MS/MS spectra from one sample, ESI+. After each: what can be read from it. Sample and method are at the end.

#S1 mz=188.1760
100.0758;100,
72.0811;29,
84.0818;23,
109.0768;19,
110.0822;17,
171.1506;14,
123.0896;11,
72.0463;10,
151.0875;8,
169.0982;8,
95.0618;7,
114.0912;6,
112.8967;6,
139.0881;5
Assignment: Fragment formulas: 171.1506 C9H19N2O+, 100.0758 C5H10NO+, 84.0818 C5H10N+, 72.0811 C4H10N+. Ion C9H22N3O+, likely [M+H]+ of C9H21N3O; structure open. (p = 0.97). RT = 16 s.
Chance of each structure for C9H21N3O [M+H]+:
N1-Acetylspermidine, CC(=O)NCCCNCCCCN: 30%
something else: 70%

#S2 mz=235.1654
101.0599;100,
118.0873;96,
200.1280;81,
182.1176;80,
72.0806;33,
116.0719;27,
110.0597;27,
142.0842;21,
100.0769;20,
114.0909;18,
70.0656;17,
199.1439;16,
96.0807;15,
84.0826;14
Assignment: Main product ions: 200.1280 C10H18NO3+, 182.1176 C10H16NO2+, 118.0873 C5H12NO2+, 116.0719 C5H10NO2+, 101.0599 C5H9O2+, 72.0806 C4H10N+. The ion is C10H23N2O4+. (p = 0.99). RT = 16 s

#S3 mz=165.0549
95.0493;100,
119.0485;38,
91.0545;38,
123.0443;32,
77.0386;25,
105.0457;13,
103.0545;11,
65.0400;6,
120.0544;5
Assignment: Fragments: 119.0485 C8H7O+, 95.0493 C6H7O+. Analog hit: Tropic acid | O=C(O)C(CO)c1ccccc1 | [M+H-H2O]+ | delta +15.9949 | +O. 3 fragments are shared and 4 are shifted. Ion formula C9H9O3+. The scaffold is a hypothesis. RT = 24 s

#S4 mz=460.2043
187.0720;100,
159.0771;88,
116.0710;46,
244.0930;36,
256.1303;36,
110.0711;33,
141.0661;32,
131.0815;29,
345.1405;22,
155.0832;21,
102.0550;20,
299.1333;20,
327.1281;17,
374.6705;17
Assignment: Ion C18H30N5O9+, likely [M+H]+ of C18H29N5O9; structure open. (p = 0.96). RT = 43 s.
Chance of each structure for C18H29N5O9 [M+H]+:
CC(O)C(NC(=O)CNC(=O)C(CCC(=O)O)NC(=O)CN)C(=O)N1CCCC1C(=O)O (in silico): 16%
something else: 84%

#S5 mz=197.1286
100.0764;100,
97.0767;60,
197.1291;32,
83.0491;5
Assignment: Fragment formulas: 100.0764 C5H10NO+, 97.0767 C5H9N2+, 83.0491 C5H7O+. The ion is C10H17N2O2+. (p = 0.99). RT = 54 s

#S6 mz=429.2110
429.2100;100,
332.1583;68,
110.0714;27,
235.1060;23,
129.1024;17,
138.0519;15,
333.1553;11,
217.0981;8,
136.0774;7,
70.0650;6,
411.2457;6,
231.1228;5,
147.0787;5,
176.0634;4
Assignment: Fragment formulas: 332.1583 C15H23N3NaO4+, 235.1060 C10H16N2NaO3+, 129.1024 C6H13N2O+, 110.0714 C5H8N3+. Ion C20H30N4NaO5+, likely [M+Na]+ of C20H30N4O5; structure open. (p = 0.94). RT = 76 s.
Chance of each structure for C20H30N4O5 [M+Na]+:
O=C(O)C1CCCN1C(=O)C1CCCN1C(=O)C1CCCN1C(=O)C1CCCN1 (in silico): 20%
O=C(OC(=O)C1CCCN1C(=O)C1CCCN1)C1CCCN1C(=O)C1CCCN1: 10%
something else: 70%

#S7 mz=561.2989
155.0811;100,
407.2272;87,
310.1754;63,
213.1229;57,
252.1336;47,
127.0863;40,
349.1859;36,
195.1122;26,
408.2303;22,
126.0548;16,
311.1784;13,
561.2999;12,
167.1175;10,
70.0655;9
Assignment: No confident match or formula. RT = 158 s

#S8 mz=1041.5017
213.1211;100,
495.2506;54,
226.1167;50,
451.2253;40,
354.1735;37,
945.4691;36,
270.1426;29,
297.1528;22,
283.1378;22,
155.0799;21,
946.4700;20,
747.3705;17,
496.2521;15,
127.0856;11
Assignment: Unassigned. RT = 191 s

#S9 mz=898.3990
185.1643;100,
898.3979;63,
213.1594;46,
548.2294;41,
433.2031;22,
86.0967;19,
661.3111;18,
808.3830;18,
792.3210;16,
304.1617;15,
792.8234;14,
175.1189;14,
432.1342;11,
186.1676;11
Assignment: Unknown. RT = 196 s

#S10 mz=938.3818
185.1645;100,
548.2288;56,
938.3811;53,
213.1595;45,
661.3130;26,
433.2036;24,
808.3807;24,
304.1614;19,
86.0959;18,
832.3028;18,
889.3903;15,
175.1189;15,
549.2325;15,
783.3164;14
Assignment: Not annotated. RT = 200 s

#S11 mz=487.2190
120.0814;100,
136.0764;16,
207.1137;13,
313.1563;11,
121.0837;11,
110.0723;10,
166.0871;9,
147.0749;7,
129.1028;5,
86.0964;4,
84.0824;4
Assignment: Fragment formulas: 313.1563 C18H21N2O3+, 207.1137 C11H15N2O2+, 166.0871 C9H12NO2+, 136.0764 C8H10NO+, 120.0814 C8H10N+, 110.0723 C5H8N3+. Ion C24H31N4O7+, likely [M+H]+ of C24H30N4O7; structure open. Likely class: Polypeptides. (p = 0.94). RT = 216 s.
Chance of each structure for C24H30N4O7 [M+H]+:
NC(CO)C(=O)NC(CO)C(=O)NC(Cc1ccccc1)C(=O)NC(Cc1ccccc1)C(=O)O (in silico): 21%
something else: 79%

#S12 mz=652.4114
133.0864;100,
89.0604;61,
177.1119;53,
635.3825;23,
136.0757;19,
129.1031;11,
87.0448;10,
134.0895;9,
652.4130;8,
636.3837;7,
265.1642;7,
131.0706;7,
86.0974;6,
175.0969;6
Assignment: Assigned ions: 133.0864 C6H13O3+, 89.0604 C4H9O2+. The ion is C28H62NO15+. Likely class: Organooxygen compounds. (p = 1.00). RT = 221 s

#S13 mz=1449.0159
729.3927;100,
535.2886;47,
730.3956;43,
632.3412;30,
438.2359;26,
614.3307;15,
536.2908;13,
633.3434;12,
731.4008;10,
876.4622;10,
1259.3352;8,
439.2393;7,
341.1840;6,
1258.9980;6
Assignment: No annotation. RT = 267 s

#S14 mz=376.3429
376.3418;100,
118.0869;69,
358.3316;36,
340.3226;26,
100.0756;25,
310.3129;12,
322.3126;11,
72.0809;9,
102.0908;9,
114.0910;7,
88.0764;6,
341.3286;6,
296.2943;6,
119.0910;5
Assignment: Peaks explained: 358.3316 C21H44NO3+, 340.3226 C21H42NO2+, 118.0869 C5H12NO2+. Ion C21H46NO4+, likely [M+H]+ of C21H45NO4; structure open. (p = 0.93). RT = 366 s.
Chance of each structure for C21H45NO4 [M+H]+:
CCCCCCCCCCCCCCC(O)C(O)C(CO)NCC(C)O (in silico): 13%
something else: 87%

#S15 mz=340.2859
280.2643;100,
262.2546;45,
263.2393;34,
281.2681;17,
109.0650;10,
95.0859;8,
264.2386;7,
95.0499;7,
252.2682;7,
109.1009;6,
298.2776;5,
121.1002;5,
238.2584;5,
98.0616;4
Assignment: Main product ions: 280.2643 C18H34NO+, 262.2546 C18H32N+. The ion is C20H38NO3+. (p = 1.00). RT = 368 s.
Chance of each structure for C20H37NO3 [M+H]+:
N-[(E,2S)-1-hydroxy-3-oxooctadec-4-en-2-yl]acetamide, CCCCCCCCCCCCCC=CC(=O)C(CO)NC(C)=O: 39%
N-(4-oxo-6-tridecyloxan-3-yl)acetamide, CCCCCCCCCCCCCC1CC(=O)C(NC(C)=O)CO1: 5%
CCCCCCCCCCCCCC=CC(=O)C(N)COC(C)=O (in silico): 3%
something else: 53%

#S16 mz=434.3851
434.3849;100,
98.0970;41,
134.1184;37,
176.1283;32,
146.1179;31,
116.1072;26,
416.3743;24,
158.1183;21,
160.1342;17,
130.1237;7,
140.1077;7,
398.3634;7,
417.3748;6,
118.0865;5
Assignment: Assigned ions: 176.1283 C8H18NO3+, 146.1179 C7H16NO2+, 134.1184 C6H16NO2+, 98.0970 C6H12N+. The ion is C24H52NO5+. (p = 0.92). RT = 374 s

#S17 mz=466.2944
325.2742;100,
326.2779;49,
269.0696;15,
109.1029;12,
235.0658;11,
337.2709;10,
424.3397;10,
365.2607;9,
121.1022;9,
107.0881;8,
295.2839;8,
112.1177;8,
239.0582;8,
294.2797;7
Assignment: Main product ions: 325.2742 C20H37O3+, 294.2797 C19H36NO+, 121.1022 C9H13+. Lipid: LPE 17:1 (C22H44NO7P, [M+H]+). RT = 380 s

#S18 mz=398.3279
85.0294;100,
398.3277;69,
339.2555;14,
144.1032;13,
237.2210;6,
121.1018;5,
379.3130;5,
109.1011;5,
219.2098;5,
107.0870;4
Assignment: Main product ions: 339.2555 C20H35O4+, 85.0294 C4H5O2+. acylcarnitine; CAR 16:1; C23H43NO4; [M+H]+. RT = 384 s

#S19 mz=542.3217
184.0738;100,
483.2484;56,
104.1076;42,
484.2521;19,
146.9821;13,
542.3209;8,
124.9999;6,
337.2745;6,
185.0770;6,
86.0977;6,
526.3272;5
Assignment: Main product ions: 483.2484 C23H41NaO7P+, 146.9821 C2H5NaO4P+, 104.1076 C5H14NO+, 86.0977 C5H12N+. The ion is C26H50NNaO7P+. Likely class: Glycerophospholipids. (p = 0.97). RT = 387 s

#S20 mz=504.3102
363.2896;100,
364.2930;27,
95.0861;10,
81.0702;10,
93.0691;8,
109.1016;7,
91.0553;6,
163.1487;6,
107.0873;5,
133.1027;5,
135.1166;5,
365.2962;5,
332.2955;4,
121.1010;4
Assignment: Peaks explained: 363.2896 C23H39O3+, 95.0861 C7H11+, 81.0702 C6H9+. Lipid: LPE 20:3 (C25H46NO7P, [M+H]+). The chain is known only by its carbons and double bonds. RT = 389 s

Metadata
Sample origin: Homo sapiens
Mass spectrometer: maXis
Study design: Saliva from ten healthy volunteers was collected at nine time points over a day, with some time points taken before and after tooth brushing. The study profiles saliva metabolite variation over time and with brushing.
Sample: time: time point 3; extract: methanol; material: saliva
Title: SEED - Saliva Metabolomics
